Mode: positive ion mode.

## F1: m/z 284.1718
70.0655 72 C4H8N+
84.0809 113 C5H10N+
110.0714 999 C5H8N3+
129.1023 106 C6H13N2O+
130.0864 49 C6H12NO2+
136.0759 133 C8H10NO+
147.1128 47 C6H15N2O2+
156.0770 184 C6H10N3O2+
266.1613 105 C12H20N5O2+ (loss of H2O)
284.1713 109 C12H22N5O3+ (precursor)
Call: Ion C12H22N5O3+, likely [M+H]+ of C12H21N5O3; structure open. Class: Carboxylic acids and derivatives. Eluted at 19 s.
Structure candidates for C12H21N5O3 [M+H]+, most likely first: 0.35 Histidinyl-Lysine, NCCCCC(NC(=O)C(N)Cc1c[nH]cn1)C(=O)O; 0.65 not listed

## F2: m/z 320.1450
70.0654 90 C4H8N+
72.0810 129 C4H10N+
74.0603 67 C3H8NO+
84.0809 231 C5H10N+
110.0713 999 C5H8N3+
111.0748 76
129.1022 130 C6H13N2O+
130.0862 124 C6H12NO2+
147.1129 128 C6H15N2O2+
156.0768 154 C6H10N3O2+
Call: Ion C12H22N3O7+, likely [M+H]+ of C12H21N3O7; structure open. Eluted at 20 s.

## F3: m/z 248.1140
70.0654 77 C4H8N+
72.0812 73 C4H10N+
84.0810 137 C5H10N+
86.0966 274
88.0395 76 C3H6NO2+
129.1024 77
132.1022 84
201.1236 70
230.1037 143 C11H12N5O+ (loss of H2O)
248.1143 999 C11H14N5O2+ (precursor)
Call: Best formula C11H13N5O2 as [M+H]+; not identified further. Eluted at 42 s.

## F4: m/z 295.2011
72.0811 155 C4H10N+
84.0808 182 C5H10N+
86.0967 191 C5H12N+
107.0496 80 C7H7O+
120.0809 169 C8H10N+
129.1022 129 C6H13N2O+
149.0597 67 C9H9O2+
206.1178 999 C12H16NO2+ (loss of C4H11NO)
278.1752 320 C16H24NO3+ (loss of NH3)
295.2014 341 C16H27N2O3+ (precursor)
Call: Ion formula C16H27N2O3+; adduct and structure open. Eluted at 104 s.

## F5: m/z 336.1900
70.0655 246 C4H8N+
72.0812 384 C4H10N+
84.0810 213 C5H10N+
86.0966 999 C5H12N+
110.0714 221 C5H8N3+
120.0810 487 C8H10N+
129.1025 149 C6H13N2O+
143.1181 654 C7H15N2O+
166.0862 189 C9H12NO2+
171.1129 112 C8H15N2O2+
Call: Ion C17H26N3O4+, likely [M+H]+ of C17H25N3O4; structure open. Eluted at 182 s.
Structure candidates for C17H25N3O4 [M+H]+, most likely first: 0.19 Gly-Leu-Phe, CC(C)CC(NC(=O)CN)C(=O)NC(Cc1ccccc1)C(=O)O; 0.05 Leu-Gly-Phe, CC(C)CC(N)C(=O)NCC(=O)NC(Cc1ccccc1)C(=O)O; 0.04 Val-Ala-Phe, CC(NC(=O)C(N)C(C)C)C(=O)NC(Cc1ccccc1)C(=O)O; 0.72 not listed

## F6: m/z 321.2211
95.0857 224 C7H11+
169.1016 375 C13H13+
185.1322 81 C14H17+
195.1166 359 C15H15+
213.1279 807 C15H17O+
221.1332 86 C17H17+
239.1439 470 C17H19O+ (loss of C6H10)
277.1951 495 C21H25+ (loss of C2H4O)
303.2105 225 C23H27+ (loss of H2O)
321.2211 999 C23H29O+ (precursor)
Call: Ion formula probably C23H29O+. Eluted at 255 s.

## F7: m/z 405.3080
70.0655 53 C4H8N+
84.0815 39 C5H10N+
86.0966 128 C5H12N+
89.0599 34
109.1010 33 C8H13+
110.0713 36
132.0656 42 C5H10NO3+
340.2832 39 C18H39NNaO3+ (loss of C4H3N)
387.2538 44
405.3089 999 C22H42N2NaO3+ (precursor)
Call: Ion C22H42N2NaO3+, likely [M+Na]+ of C22H42N2O3; structure open. This ion alone may not settle the call. Eluted at 276 s.

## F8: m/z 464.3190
70.0655 99 C4H8N+
75.0266 999 C3H7S+
84.0810 100 C5H10N+
86.0966 233 C5H12N+
92.0528 285 C3H10NS+
110.0711 50
129.1026 43
416.3154 43 C26H42NO3+ (loss of CH4S)
446.3108 41 C27H44NO2S+ (loss of H2O)
Call: Ion C27H46NO3S+, likely [M+H]+ of C27H45NO3S; structure open. Class: Steroids and steroid derivatives. Eluted at 290 s.
Structure candidates for C27H45NO3S [M+H]+, most likely first: 0.15 CSCCNC(=O)CCC(C)C1CCC2C3C(=O)CC4CC(O)CCC4(C)C3CCC12C (in silico); 0.85 not listed

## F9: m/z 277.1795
67.0545 267 C5H7+
79.0546 295 C6H7+
81.0700 370 C6H9+
93.0699 568 C7H9+
95.0856 250 C7H11+
107.0855 352 C8H11+
121.1012 999 C9H13+
135.1168 652 C10H15+
137.0598 889 C8H9O2+
149.1331 152 C11H17+
Call: Ion formula C17H25O3+; adduct and structure open. Eluted at 302 s.

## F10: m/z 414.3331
70.0655 152 C4H8N+
81.0701 57 C6H9+
84.0809 999 C5H10N+
86.0965 285 C5H12N+
110.0715 155 C5H8N3+
129.1024 648 C6H13N2O+
130.0863 522 C6H12NO2+
147.1128 461 C6H15N2O2+
204.1346 131 C8H18N3O3+
414.3335 484 C22H44N3O4+ (precursor)
Call: Ion C22H44N3O4+, likely [M+H]+ of C22H43N3O4; structure open. Class: Carboxylic acids and derivatives. Eluted at 317 s.
Structure candidates for C22H43N3O4 [M+H]+, most likely first: 0.22 CCCCCCCCCCCCCC(=O)NCC(=O)NC(CCCCN)C(=O)O (in silico); 0.78 not listed

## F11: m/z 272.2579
60.0450 76 C2H6NO+
83.0857 94 C6H11+
84.9599 301
95.0860 84 C7H11+
192.9107 216
226.2535 120 C15H32N+ (loss of CH2O2)
242.2479 757 C15H32NO+ (loss of CH2O)
248.9015 87
254.2475 398 C16H32NO+ (loss of H2O)
272.2585 999 C16H34NO2+ (precursor)
Call: Ion formula C16H34NO2+; adduct and structure open. Eluted at 334 s.

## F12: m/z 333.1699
95.0853 75 C7H11+
151.0755 162 C9H11O2+
177.0547 188 C10H9O3+
189.0910 46 C12H13O2+
195.0655 266 C10H11O4+
217.0868 75 C13H13O3+
269.1536 45 C18H21O2+ (loss of CH2O2 + H2O)
297.1458 46
315.1586 240 C19H23O4+ (loss of H2O)
333.1696 999 C19H25O5+ (precursor)
Call: Ion formula C19H25O5+; adduct and structure open. Eluted at 335 s.

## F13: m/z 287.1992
81.0700 81 C6H9+
107.0857 62 C8H11+
145.1015 67 C11H13+
173.1323 63 C13H17+
227.1794 259 C17H23+ (loss of C2H4O2)
241.1952 73 C18H25+ (loss of CH2O2)
265.1113 101
269.1906 145 C19H25O+ (loss of H2O)
283.1217 67
287.2006 999 C19H27O2+ (precursor)
Call: Ion formula C19H27O2+; adduct and structure open. Possibly formed in the source. Eluted at 344 s.

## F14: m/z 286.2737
56.0500 110 C3H6N+
57.0703 174 C4H9+
60.0448 153 C2H6NO+
69.0702 126 C5H9+
71.0859 61 C5H11+
95.0857 168 C7H11+
240.2688 141 C16H34N+ (loss of CH2O2)
256.2634 676 C16H34NO+ (loss of CH2O)
268.2639 321 C17H34NO+ (loss of H2O)
286.2739 999 C17H36NO2+ (precursor)
Call: Ion formula C17H36NO2+; adduct and structure open. Class: Organooxygen compounds. Eluted at 352 s.

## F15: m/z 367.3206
55.0547 241 C4H7+
57.0704 242 C4H9+
67.0546 125 C5H7+
69.0702 377 C5H9+
81.0700 430 C6H9+
83.0858 258 C6H11+
95.0858 282 C7H11+
97.1013 265 C7H13+
144.0664 110
367.3218 999 C23H43O3+ (precursor)
Call: Ion formula C23H43O3+; adduct and structure open. Class: Glycerolipids. Eluted at 461 s.

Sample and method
Organism or sample type: Mus musculus
Instrument: Q Exactive
Study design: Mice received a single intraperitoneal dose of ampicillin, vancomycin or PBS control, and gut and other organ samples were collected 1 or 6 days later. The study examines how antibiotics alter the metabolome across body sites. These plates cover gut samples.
Extract: methanol-water (1:1)
Method: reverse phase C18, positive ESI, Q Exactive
Data set: ABX 3D Mouse Plates 1-16
